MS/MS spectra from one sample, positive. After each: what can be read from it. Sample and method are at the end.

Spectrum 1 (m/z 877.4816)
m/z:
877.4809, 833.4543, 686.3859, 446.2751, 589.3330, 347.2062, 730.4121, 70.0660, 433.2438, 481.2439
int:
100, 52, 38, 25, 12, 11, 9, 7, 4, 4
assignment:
precursor, C41H62N8NaO9+ (loss of C2H4O), C32H53N7NaO8+, -, -, -, C34H57N7NaO9+, C4H8N+, -, -
ID: C43H66N8NaO10+; most likely C43H66N8O10 as [M+Na]+. No structure assigned. Retention 10.3 min.
Candidates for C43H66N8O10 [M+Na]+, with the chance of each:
- CC(C)C(NC(=O)C(NC(=O)C1CCCN1C(=O)C(N)C(C)O)C(C)C)C(=O)NC(C(=O)N1CCCC1C(=O)N1CCCC1C(=O)NC(Cc1ccccc1)C(=O)O)C(C)C: 0.48
- other: 0.52

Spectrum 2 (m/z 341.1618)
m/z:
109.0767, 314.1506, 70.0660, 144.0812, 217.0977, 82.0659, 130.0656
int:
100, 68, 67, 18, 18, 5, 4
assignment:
C6H9N2+, C17H20N3O3+ (loss of HCN), C4H8N+, C10H10N+, C12H13N2O2+, C5H8N+, C9H8N+
ID: C18H21N4O3+; most likely C18H20N4O3 as [M+H]+. No structure assigned. Retention 10.3 min.
Candidates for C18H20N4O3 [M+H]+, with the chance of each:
- N#CCN1CCCC1C(=O)NC(Cc1c[nH]c2ccccc12)C(=O)O (in silico): 0.20
- other: 0.80

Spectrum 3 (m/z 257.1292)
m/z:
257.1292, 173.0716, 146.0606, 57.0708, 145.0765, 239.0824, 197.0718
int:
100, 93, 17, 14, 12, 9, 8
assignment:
precursor, C10H9N2O+ (loss of C5H8O), C9H8NO+, C4H9+, C9H9N2+, -, C12H9N2O+ (loss of C3H8O)
ID: Composition C15H17N2O2+; not identified further. Retention 10.5 min.

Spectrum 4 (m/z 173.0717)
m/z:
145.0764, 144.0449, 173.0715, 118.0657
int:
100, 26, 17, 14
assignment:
C9H9N2+ (loss of CO), C9H6NO+ (loss of CH3N), precursor, C8H8N+ (loss of C2HNO)
ID: Composition C10H9N2O+; not identified further. Retention 10.5 min.

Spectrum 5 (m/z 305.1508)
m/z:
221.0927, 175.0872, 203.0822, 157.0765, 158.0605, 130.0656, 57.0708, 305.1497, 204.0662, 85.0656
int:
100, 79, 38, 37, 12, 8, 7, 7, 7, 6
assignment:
C11H13N2O3+ (loss of C5H8O), C10H11N2O+, C11H11N2O2+, C10H9N2+, C10H8NO+, C9H8N+, C4H9+, precursor, C11H10NO3+, C5H9O+
ID: C16H21N2O4+; most likely C16H20N2O4 as [M+H]+. No structure assigned. Retention 10.6 min.

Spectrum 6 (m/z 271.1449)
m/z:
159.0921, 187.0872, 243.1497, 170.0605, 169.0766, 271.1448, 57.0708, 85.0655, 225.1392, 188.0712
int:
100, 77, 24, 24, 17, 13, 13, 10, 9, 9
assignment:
C10H11N2+, C11H11N2O+ (loss of C5H8O), C15H19N2O+ (loss of CO), C11H8NO+, C11H9N2+, precursor, C4H9+, C5H9O+, C15H17N2+ (loss of CH2O2), C11H10NO2+ (loss of C5H9N)
ID: Composition C16H19N2O2+; not identified further. Retention 10.6 min.

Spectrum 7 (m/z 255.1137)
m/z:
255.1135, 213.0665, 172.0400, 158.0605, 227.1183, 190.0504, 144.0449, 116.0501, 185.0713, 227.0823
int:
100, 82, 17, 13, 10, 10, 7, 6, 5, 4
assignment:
precursor, C12H9N2O2+ (loss of C3H6), C10H6NO2+ (loss of C5H9N), C10H8NO+ (loss of C5H7NO), C14H15N2O+ (loss of CO), -, C9H6NO+, C8H6N+, C11H9N2O+ (loss of C4H6O), C13H11N2O2+ (loss of C2H4)
ID: Tentative composition C15H15N2O2+. Retention 10.7 min.

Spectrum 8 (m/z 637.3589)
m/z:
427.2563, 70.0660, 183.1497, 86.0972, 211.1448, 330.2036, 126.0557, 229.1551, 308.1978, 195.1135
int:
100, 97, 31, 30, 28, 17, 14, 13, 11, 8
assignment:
C20H35N4O6+, C4H8N+, C10H19N2O+, C5H12N+, C11H19N2O2+, C15H28N3O5+, C6H8NO2+, C11H21N2O3+, C16H26N3O3+, C10H15N2O2+
ID: C30H49N6O9+; most likely C30H48N6O9 as [M+H]+. No structure assigned. Retention 10.7 min.
Candidates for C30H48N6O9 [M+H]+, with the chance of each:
- CCC(C)C(NC(=O)C1CCCN1C(=O)C1CCCN1C(=O)C(NC(=O)C1CCC(=O)N1)C(C)C)C(=O)NC(C(=O)O)C(C)O (in silico): 0.07
- CC(C)CC(NC(=O)C1CCCN1C(=O)C1CCCN1C(=O)C(NC(=O)C1CCC(=O)N1)C(C)C)C(=O)NC(C(=O)O)C(C)O (in silico): 0.07
- other: 0.86

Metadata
Sample origin: Pseudomonas plecoglossicida
Acquired on: Q Exactive
Preparation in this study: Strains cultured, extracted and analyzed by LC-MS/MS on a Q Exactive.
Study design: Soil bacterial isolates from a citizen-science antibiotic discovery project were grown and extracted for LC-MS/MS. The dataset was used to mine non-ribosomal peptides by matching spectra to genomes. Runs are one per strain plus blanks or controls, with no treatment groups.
Strain: YNA158
Study: Tiny Earth JGI strains Batch 1
